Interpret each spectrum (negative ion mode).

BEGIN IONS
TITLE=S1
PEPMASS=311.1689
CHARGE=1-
79.9569 15
170.0040 20
183.0109 374 C8H7O3S- loss of C9H20
183.0480 15 C9H11O2S- loss of C8H16O
184.0190 30
197.0282 20
216.0407 26
311.1671 999 C17H27O3S- precursor
END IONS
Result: Ion C17H27O3S-, likely [M-H]- of C17H28O3S; structure open. Likely class: Benzene and substituted derivatives. Estimated probability 0.99. Elutes at 6.9 min. CE 40.
Structure candidates for C17H28O3S [M-H]-, most likely first: 4-undecan-3-ylbenzenesulfonic acid, CCCCCCCCC(CC)c1ccc(S(=O)(=O)O)cc1, p=0.13; 4-undecan-6-ylbenzenesulfonic acid, CCCCCC(CCCCC)c1ccc(S(=O)(=O)O)cc1, p=0.11; C11-LAS, CCCCCCC(CCCC)c1ccc(S(=O)(=O)O)cc1, p=0.07; 4-undecan-2-ylbenzenesulfonic acid, CCCCCCCCCC(C)c1ccc(S(=O)(=O)O)cc1, p=0.07; something else, p=0.62

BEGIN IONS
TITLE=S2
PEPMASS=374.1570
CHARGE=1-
96.0078 105 C4H2NO2-
101.0705 253 C4H9N2O-
109.0159 734
127.0497 397 C5H7N2O2-
128.0342 176 C5H6NO3-
130.0853 256 C6H12NO2-
145.0601 999 C5H9N2O3-
166.0859 101 C9H12NO2-
210.0753 533 C10H12NO4- loss of C5H12N2O4
215.9214 162
241.1183 286 C11H17N2O4- loss of C4H7NO4
243.0626 129
356.1455 702 C15H22N3O7- loss of H2O
374.1592 376
END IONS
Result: Composition C15H24N3O8-; not identified further. Likely class: Polypeptides. Estimated probability 1.00. Elutes at 6.9 min. CE 40.

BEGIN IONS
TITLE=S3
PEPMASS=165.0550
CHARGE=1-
72.9919 237 C2HO3- loss of C7H8
119.0490 273 C8H7O- loss of CH2O2
121.0281 119
147.0439 999 C9H7O2- loss of H2O
165.0542 541 C9H9O3- precursor
END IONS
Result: [M-H]- of 3-phenyllactic acid (C9H10O3); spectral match. O=C(O)C(O)Cc1ccccc1 Alternative with the same formula: Tropic acid (O=C(O)C(CO)c1ccccc1). (Phenylpropanoic acids). Elutes at 6.9 min. CE 40.

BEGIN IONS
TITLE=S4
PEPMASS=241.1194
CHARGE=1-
70.0285 30 C3H4NO- loss of C8H13NO3
82.0287 168 C4H4NO- loss of C7H13NO3
84.0441 21
112.0396 60 C5H6NO2- loss of C6H11NO2
127.0500 36 C5H7N2O2- loss of C6H10O2
130.0862 75 C6H12NO2- loss of C5H5NO2
141.1022 136 C7H13N2O- loss of C4H4O3
169.0971 35 C8H13N2O2- loss of C3H4O2
181.0968 22
197.1286 625 C10H17N2O2- loss of CO2
241.1187 999 C11H17N2O4- precursor
END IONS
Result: Composition C11H17N2O4-; not identified further. Likely class: Carboxylic acids and derivatives. May be an in-source fragment. Estimated probability 1.00. Elutes at 6.9 min. CE 40.

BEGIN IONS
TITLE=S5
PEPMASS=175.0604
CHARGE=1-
59.0126 40 C2H3O2- acetate or sugar cross-ring ion
72.9920 40
85.0647 453 C5H9O- loss of C2H2O4
87.0078 34
113.0596 396 C6H9O2- loss of CH2O3
115.0389 946 C5H7O3- from *C(O)(C(=O)O)C(C)C
131.0697 97 C6H11O3- loss of CO2
157.0492 119 C7H9O4- loss of H2O
175.0605 999 C7H11O5- precursor
END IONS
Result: C7H12O5, seen as [M-H]-. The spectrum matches 2-Isopropylmalic acid, CC(C)C(O)(CC(=O)O)C(=O)O (MSI level 2). (Lipids and lipid-like molecules / Fatty Acyls). Elutes at 6.9 min. CE 40.

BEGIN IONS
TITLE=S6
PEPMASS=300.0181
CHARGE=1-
74.0231 34
80.9640 999 HO3S-
116.0705 111
127.0519 35
130.0648 144 C9H8N- loss of C2H2O7S
130.0853 60
144.0453 58 C9H6NO- loss of C2H4O6S
146.0595 44 C9H8NO- loss of C2H2O6S
174.0552 283 C10H8NO2- loss of CH2O5S
182.0816 32
190.0513 138
218.0445 108 C11H8NO4- loss of H2O3S
300.0181 345 C11H10NO7S- precursor
END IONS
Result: Ion C11H10NO7S-, likely [M-H]- of C11H11NO7S; structure open. Estimated probability 0.92. Elutes at 6.9 min. CE 40.

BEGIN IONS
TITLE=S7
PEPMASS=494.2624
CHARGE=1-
54.9160 63
54.9209 47
116.0704 999 C5H10NO2-
124.0378 140
127.0493 133 C5H7N2O2-
166.0599 172 C7H8N3O2-
167.0443 111 C7H7N2O3-
184.0725 238
185.1638 229 C10H21N2O-
209.1264 104
214.8282 183
282.2178 323
326.2046 194 C16H28N3O4- loss of C7H8N2O3
377.1793 64 C18H25N4O5- loss of C5H11NO2
END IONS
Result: Ion C23H36N5O7-, likely [M-H]- of C23H37N5O7; structure open. Likely class: Polypeptides. Estimated probability 0.97. Elutes at 6.9 min. CE 40.

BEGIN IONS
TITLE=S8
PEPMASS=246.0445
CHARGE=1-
68.0493 48 C4H6N- loss of C5H6O5S
73.9817 66
80.0492 50 C5H6N- loss of C4H6O5S
89.0051 103 C3H5OS- loss of C6H7NO4
94.0643 53 C6H8N- loss of C3H4O5S
124.0752 242 C7H10NO- loss of C2H2O4S
130.0865 81 C6H12NO2- loss of C3O3S
142.0501 125 C6H8NO3- loss of C3H4O2S
158.0634 385 C7H12NOS- loss of C2O4
168.0658 325 C8H10NO3- loss of CH2O2S
202.0514 131 C8H12NO3S- loss of CO2
212.0546 138 C9H10NO5- loss of H2S
214.0178 214 C8H8NO4S- loss of CH4O
246.0426 999 C9H12NO5S- precursor
END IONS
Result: Ion C9H12NO5S-, likely [M-H]- of C9H13NO5S; structure open. Estimated probability 0.96. Elutes at 6.9 min. CE 40.

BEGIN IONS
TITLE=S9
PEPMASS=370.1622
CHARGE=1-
74.0237 66 C2H4NO2-
82.0286 96 C4H4NO-
102.0546 75 C4H8NO2-
128.0341 999 C5H6NO3-
130.0861 171 C6H12NO2-
146.0444 86 C5H8NO4-
197.1283 62 C10H17N2O2- loss of C6H7NO5
215.8862 116
223.1075 74 C11H15N2O3- loss of C5H9NO4
238.0823 63 C10H12N3O4- loss of C6H12O3
239.0671 121
241.1182 123 C11H17N2O4- loss of C5H7NO3
352.1508 168 C16H22N3O6- loss of H2O
370.1616 523 C16H24N3O7- precursor
END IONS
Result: Ion C16H24N3O7-, likely [M-H]- of C16H25N3O7; structure open. Estimated probability 0.98. Elutes at 6.9 min. CE 40.

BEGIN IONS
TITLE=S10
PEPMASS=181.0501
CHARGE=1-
59.0127 61 C2H3O2- loss of C7H6O2
93.0323 45
107.0487 123 C7H7O- loss of C2H2O3
108.0206 217
109.0283 238 C6H5O2- loss of C3H4O2
119.0492 199 C8H7O- loss of CH2O3
135.0438 139 C8H7O2- loss of CH2O2
137.0218 50
137.0595 91 C8H9O2- loss of CO2
152.0108 66
153.0184 271 C7H5O4- loss of C2H4
163.0029 32
163.0378 128 C9H7O3- loss of H2O
181.0479 999 C9H9O4- precursor
END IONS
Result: Composition C9H9O4-; not identified further. Likely class: Benzene and substituted derivatives. Estimated probability 1.00. Elutes at 6.9 min. CE 40.

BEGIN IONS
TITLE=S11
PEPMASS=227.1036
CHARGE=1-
70.0285 23
82.0287 177 C4H4NO- loss of C6H11NO3
84.0446 24
98.0238 24
112.0393 62 C5H6NO2- loss of C5H9NO2
116.0704 55 C5H10NO2- loss of C5H5NO2
126.0007 36
127.0864 141 C6H11N2O- loss of C4H4O3
155.0827 29
183.0580 116
183.1128 735 C9H15N2O2- loss of CO2
227.1025 999 C10H15N2O4- precursor
END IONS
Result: Composition C10H15N2O4-; not identified further. Likely class: Carboxylic acids and derivatives. Estimated probability 1.00. Elutes at 6.9 min. CE 40.

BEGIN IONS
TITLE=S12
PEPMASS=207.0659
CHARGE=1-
59.0125 26
73.0284 71
133.0285 68 C8H5O2- loss of C3H6O2
134.0361 153
135.0440 310 C8H7O2- loss of C3H4O2
137.0237 28 C7H5O3- loss of C4H6O
148.0513 107
161.0226 131 C9H5O3- loss of C2H6O
161.0452 91
163.0757 37
164.0711 30
178.0257 21
179.0340 210 C9H7O4- loss of C2H4
207.0653 999 C11H11O4- precursor
END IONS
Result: Level 3: C11H12O4 | [M-H]- | Ethyl caffeate or isomer | CCOC(=O)C=Cc1ccc(O)c(O)c1. (Cinnamic acids and derivatives). Elutes at 6.9 min. CE 40.

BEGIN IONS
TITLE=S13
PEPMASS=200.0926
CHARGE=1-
57.0337 58 C3H5O- loss of C6H9NO3
67.0183 32
85.0284 168 C4H5O2- loss of C5H9NO2
116.0706 428 C5H10NO2- loss of C4H4O2
128.1062 151 C7H14NO- loss of C2O3
130.0863 504 C6H12NO2- loss of C3H2O2
130.1080 39
138.0918 45 C8H12NO- loss of CH2O3
154.0860 204 C8H12NO2- loss of CH2O2
156.1022 999 C8H14NO2- loss of CO2
156.1345 55
182.0817 290 C9H12NO3- loss of H2O
183.0027 32
200.0912 366 C9H14NO4- precursor
END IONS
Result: Composition C9H14NO4-; not identified further. Likely class: Carboxylic acids and derivatives. Estimated probability 1.00. Elutes at 6.9 min. CE 40.

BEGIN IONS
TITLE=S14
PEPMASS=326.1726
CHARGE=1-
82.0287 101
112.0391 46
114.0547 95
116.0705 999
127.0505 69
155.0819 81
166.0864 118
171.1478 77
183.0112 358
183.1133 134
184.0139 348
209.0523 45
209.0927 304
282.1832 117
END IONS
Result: Unknown. Elutes at 6.9 min. CE 40.

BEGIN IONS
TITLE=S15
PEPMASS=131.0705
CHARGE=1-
69.0335 47 C4H5O- loss of C2H6O2
85.0648 999 C5H9O- loss of CH2O2
87.0444 37
98.9383 44
113.9251 243
131.0701 999 C6H11O3- precursor
END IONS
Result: Composition C6H11O3-; not identified further. Likely class: Fatty Acyls. Estimated probability 1.00. Elutes at 6.9 min. CE 40.

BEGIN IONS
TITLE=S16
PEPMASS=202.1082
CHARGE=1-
88.0391 26 C3H6NO2- loss of C6H10O2
98.0228 19 C4H4NO2- loss of C5H12O2
99.9248 95
100.9246 82
114.0911 33 C6H12NO- loss of C3H4O3
130.0864 222 C6H12NO2- loss of C3H4O2
134.0445 18 C4H8NO4- loss of C5H8
140.0715 27 C7H10NO2- loss of C2H6O2
140.1078 37 C8H14NO- loss of CH2O3
158.0584 92
158.1172 161 C8H16NO2- loss of CO2
159.8925 50
174.0556 22
202.1079 999 C9H16NO4- precursor
END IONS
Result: Composition C9H16NO4-; not identified further. Likely class: Carboxylic acids and derivatives. Estimated probability 0.99. Elutes at 6.9 min. CE 40.

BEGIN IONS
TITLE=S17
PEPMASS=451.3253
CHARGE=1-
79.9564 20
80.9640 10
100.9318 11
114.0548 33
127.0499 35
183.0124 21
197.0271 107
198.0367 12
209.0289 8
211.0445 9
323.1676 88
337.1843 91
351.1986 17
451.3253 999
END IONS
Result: Unknown. Elutes at 6.9 min. CE 40.

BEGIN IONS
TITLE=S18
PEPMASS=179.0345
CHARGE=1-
59.0123 41 C2H3O2- loss of C7H4O2
92.0254 53
108.0196 35
120.0197 38
134.0350 35
135.0439 999 C8H7O2- loss of CO2
135.0641 40
151.0014 65
179.0325 572 C9H7O4- precursor
END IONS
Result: Composition C9H7O4-; not identified further. Estimated probability 1.00. Elutes at 6.9 min. CE 40.

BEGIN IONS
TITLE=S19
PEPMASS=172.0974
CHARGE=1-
88.0389 48 C3H6NO2- loss of C5H8O
100.0759 36
128.0709 86 C6H10NO2- loss of C2H4O
128.1073 38
130.0861 999 C6H12NO2- loss of C2H2O
144.0441 218
172.0977 277 C8H14NO3- precursor
END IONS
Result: Ion C8H14NO3-, likely [M-H]- of C8H15NO3; structure open. Likely class: Carboxylic acids and derivatives. Estimated probability 0.99. Elutes at 6.9 min. CE 40.
Structure candidates for C8H15NO3 [M-H]-, most likely first: N-acetyl-l-leucine, CC(=O)NC(CC(C)C)C(=O)O, p=0.15; N-Acetyl-allo-isoleucine, CCC(C)C(NC(C)=O)C(=O)O, p=0.07; N-acetyl-d-norleucine, CCCCC(NC(C)=O)C(=O)O, p=0.04; something else, p=0.74

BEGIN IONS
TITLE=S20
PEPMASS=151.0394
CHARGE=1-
65.0022 97 C4HO- loss of C4H6O2
78.9578 27
83.0127 41 C4H3O2- loss of C4H4O
107.0136 106
107.0490 817 C7H7O- loss of CO2
108.0200 60
109.0279 85 C6H5O2- loss of C2H2O
136.0157 61
151.0388 999 C8H7O3- precursor
END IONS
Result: Composition C8H7O3-; not identified further. Estimated probability 0.99. Elutes at 6.9 min. CE 40.

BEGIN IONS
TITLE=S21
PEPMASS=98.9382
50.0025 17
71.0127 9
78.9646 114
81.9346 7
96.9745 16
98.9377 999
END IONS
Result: Not annotated. Elutes at 6.9 min. CE 40.

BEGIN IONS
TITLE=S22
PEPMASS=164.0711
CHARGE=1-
72.0080 296 C2H2NO2- loss of C7H8
83.9902 306
91.0539 51 C7H7- loss of C2H3NO2
92.0484 124 C6H6N- loss of C3H4O2
103.0539 49 C8H7- loss of CH3NO2
108.0445 31
119.0489 36
120.0458 273 C7H6NO- loss of C2H4O
136.0394 55 C7H6NO2- loss of C2H4
147.0441 999 C9H7O2- loss of NH3
164.0703 840 C9H10NO2- precursor
END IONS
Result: Composition C9H10NO2-; not identified further. Likely class: Carboxylic acids and derivatives. May be an in-source fragment. Estimated probability 1.00. Elutes at 6.9 min. CE 40.

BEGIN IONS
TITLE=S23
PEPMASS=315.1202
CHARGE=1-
87.0080 108 C3H3O3-
102.0548 278 C4H8NO2-
124.0749 73 C7H10NO- loss of C6H9NO6
128.0340 636 C5H6NO3- loss of C8H13NO4
130.0863 40 C6H12NO2- loss of C7H7NO5
140.0569 68
141.0659 98 C6H9N2O2- loss of C7H10O5
142.0862 167 C7H12NO2- loss of C6H7NO5
146.0444 180 C5H8NO4- loss of C8H11NO3
168.0654 440 C8H10NO3- loss of C5H9NO4
185.0916 49 C8H13N2O3- loss of C5H6O4
186.0767 98 C8H12NO4- loss of C5H7NO3
271.1298 196 C12H19N2O5- loss of CO2
315.1184 999 C13H19N2O7- precursor
END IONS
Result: Composition C13H19N2O7-; not identified further. Likely class: Carboxylic acids and derivatives. Estimated probability 1.00. Elutes at 6.9 min. CE 40.

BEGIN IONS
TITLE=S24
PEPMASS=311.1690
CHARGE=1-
183.0110 357 C8H7O3S- loss of C9H20
184.0188 35
197.0269 18 C9H9O3S- loss of C8H18
223.1694 14
311.1664 999 C17H27O3S- precursor
END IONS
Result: Ion C17H27O3S-, likely [M-H]- of C17H28O3S; structure open. Likely class: Benzene and substituted derivatives. Estimated probability 0.99. Elutes at 6.9 min. CE 40.
Structure candidates for C17H28O3S [M-H]-, most likely first: 4-undecan-3-ylbenzenesulfonic acid, CCCCCCCCC(CC)c1ccc(S(=O)(=O)O)cc1, p=0.13; 4-undecan-6-ylbenzenesulfonic acid, CCCCCC(CCCCC)c1ccc(S(=O)(=O)O)cc1, p=0.11; C11-LAS, CCCCCCC(CCCC)c1ccc(S(=O)(=O)O)cc1, p=0.07; 4-undecan-2-ylbenzenesulfonic acid, CCCCCCCCCC(C)c1ccc(S(=O)(=O)O)cc1, p=0.07; something else, p=0.62

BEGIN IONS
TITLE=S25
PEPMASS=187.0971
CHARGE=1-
57.0333 31
79.9562 105
97.0647 109 C6H9O- loss of C3H6O3
107.0489 419 C7H7O- loss of C2H8O3
123.0800 58 C8H11O- loss of CH2O2 + H2O
125.0959 999 C8H13O- loss of CH2O3
130.0859 36
187.0963 754 C9H15O4- precursor
END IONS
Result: Ion C9H15O4-, likely [M-H]- of C9H16O4; structure open. Likely class: Fatty Acyls. Estimated probability 0.99. Elutes at 6.9 min. CE 40.
Structure candidates for C9H16O4 [M-H]-, most likely first: Azelaic acid, O=C(O)CCCCCCCC(=O)O, p=0.37; 3-ethylheptanedioic acid, CCC(CCCC(=O)O)CC(=O)O, p=0.12; 3,4-dimethylheptanedioic acid, CC(CCC(=O)O)C(C)CC(=O)O, p=0.10; something else, p=0.41

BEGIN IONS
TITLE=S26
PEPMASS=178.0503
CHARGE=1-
92.0494 999 C6H6N- loss of C3H2O3
108.0444 32
134.0598 805 C8H8NO- loss of CO2
136.0390 341 C7H6NO2- loss of C2H2O
178.0500 555 C9H8NO3- precursor
END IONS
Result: Ion C9H8NO3-, likely [M-H]- of C9H9NO3; structure open. Estimated probability 1.00. Elutes at 6.9 min. CE 40.
Structure candidates for C9H9NO3 [M-H]-, most likely first: N-Acetylanthranilic acid, CC(=O)Nc1ccccc1C(=O)O, p=0.44; 4-Acetamidobenzoic acid, CC(=O)Nc1ccc(C(=O)O)cc1, p=0.19; something else, p=0.37

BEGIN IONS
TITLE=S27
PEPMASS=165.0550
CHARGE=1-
72.9920 223 C2HO3- loss of C7H8
103.0542 42 C8H7- loss of CH2O3
119.0490 264 C8H7O- loss of CH2O2
121.0282 37
147.0440 999 C9H7O2- loss of H2O
165.0545 500 C9H9O3- precursor
END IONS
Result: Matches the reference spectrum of 3-phenyllactic acid. Formula C9H10O3, ion [M-H]-, structure O=C(O)C(O)Cc1ccccc1. The spectrum does not separate it from Tropic acid (O=C(O)C(CO)c1ccccc1). Compound class: Phenylpropanoids and polyketides / Phenylpropanoic acids. Elutes at 6.9 min. CE 40.

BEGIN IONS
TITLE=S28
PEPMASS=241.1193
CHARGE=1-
70.0286 23 C3H4NO- loss of C8H13NO3
82.0287 162 C4H4NO- loss of C7H13NO3
84.0442 21
112.0392 57 C5H6NO2- loss of C6H11NO2
127.0502 30 C5H7N2O2- loss of C6H10O2
130.0862 75 C6H12NO2- loss of C5H5NO2
141.1021 131 C7H13N2O- loss of C4H4O3
169.0975 32 C8H13N2O2- loss of C3H4O2
197.1287 561 C10H17N2O2- loss of CO2
241.1187 999 C11H17N2O4- precursor
END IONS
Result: Composition C11H17N2O4-; not identified further. Likely class: Carboxylic acids and derivatives. May be an in-source fragment. Estimated probability 1.00. Elutes at 6.9 min. CE 40.

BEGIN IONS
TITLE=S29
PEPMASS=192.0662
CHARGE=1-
74.0235 180 C2H4NO2- loss of C8H6O
91.0541 366 C7H7- loss of C3H3NO3
92.0489 162 C6H6N- loss of C4H4O3
112.0121 27
120.0453 24 C7H6NO- loss of C3H4O2
136.0392 37 C7H6NO2- loss of C3H4O
147.0454 163
148.0438 41
148.0763 181 C9H10NO- loss of CO2
150.0560 44 C8H8NO2- loss of C2H2O
192.0667 999 C10H10NO3- precursor
END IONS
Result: Ion C10H10NO3-, likely [M-H]- of C10H11NO3; structure open. Estimated probability 1.00. Elutes at 6.9 min. CE 40.
Structure candidates for C10H11NO3 [M-H]-, most likely first: N-Formyl-phenylalanine, O=CNC(Cc1ccccc1)C(=O)O, p=0.30; something else, p=0.70

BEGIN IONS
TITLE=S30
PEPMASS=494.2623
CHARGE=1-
54.9158 62
116.0706 999 C5H10NO2-
124.0379 149
127.0488 147
166.0584 142
167.0429 132
184.0727 283
185.1626 152
209.1254 136
227.1338 59 C6H19N4O5-
282.2184 339
295.7674 65
326.2028 193 C11H28N5O6- loss of C12H8O
377.1695 71 C19H25N2O6- loss of C4H11N3O
END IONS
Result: Ion C23H36N5O7-, likely [M-H]- of C23H37N5O7; structure open. Likely class: Polypeptides. Estimated probability 0.97. Elutes at 6.9 min. CE 40.

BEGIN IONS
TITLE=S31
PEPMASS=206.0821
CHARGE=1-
58.0287 325 C2H4NO- loss of C9H8O2
70.0285 102 C3H4NO- loss of C8H8O2
72.0081 50 C2H2NO2- loss of C9H10O
86.0230 33
88.0392 619
91.0542 226 C7H7- loss of C4H5NO3
92.0491 62
133.0283 112
147.0444 335 C9H7O2- loss of C2H5NO
162.0594 81
162.0923 72 C10H12NO- loss of CO2
164.0708 999 C9H10NO2- loss of C2H2O
206.0847 757
END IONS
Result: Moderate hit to N-acetylphenylalanine, CC(=O)NC(Cc1ccccc1)C(=O)O; C11H13NO3 as [M-H]-. The formula is firmer than the structure. Belongs to Organic acids and derivatives / Carboxylic acids and derivatives. Elutes at 6.9 min. CE 40.

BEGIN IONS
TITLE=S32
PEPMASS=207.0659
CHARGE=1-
73.0283 19
133.0283 79 C8H5O2- from *C=Cc1ccc(O)c(O)c1
134.0361 161
135.0438 315 C8H7O2- from *C=Cc1ccc(O)c(O)c1
137.0232 23 C7H5O3- loss of C4H6O
139.0018 11
161.0221 166 C9H5O3- loss of C2H6O
178.0264 18
179.0338 197 C9H7O4- caffeate
207.0652 999 C11H11O4- precursor
END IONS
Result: Level 2: Ethyl caffeate | C11H12O4 | [M-H]- | CCOC(=O)C=Cc1ccc(O)c(O)c1. Class: Phenylpropanoids and polyketides / Cinnamic acids and derivatives. Elutes at 7.0 min. CE 40.

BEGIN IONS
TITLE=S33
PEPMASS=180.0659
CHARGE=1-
93.0288 15
96.0439 15 C5H6NO- loss of C4H4O2
108.0440 80 C6H6NO- loss of C3H4O2
109.0254 18
122.0602 22 C7H8NO- loss of C2H2O2
123.0308 53
136.0461 64
136.0758 43 C8H10NO- loss of CO2
137.0486 14
138.0547 342 C7H8NO2- loss of C2H2O
150.0550 13
152.0074 18
162.0552 14 C9H8NO2- loss of H2O
180.0663 999 C9H10NO3- precursor
END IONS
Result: Composition C9H10NO3-; not identified further. Estimated probability 0.96. Elutes at 7.0 min. CE 40.
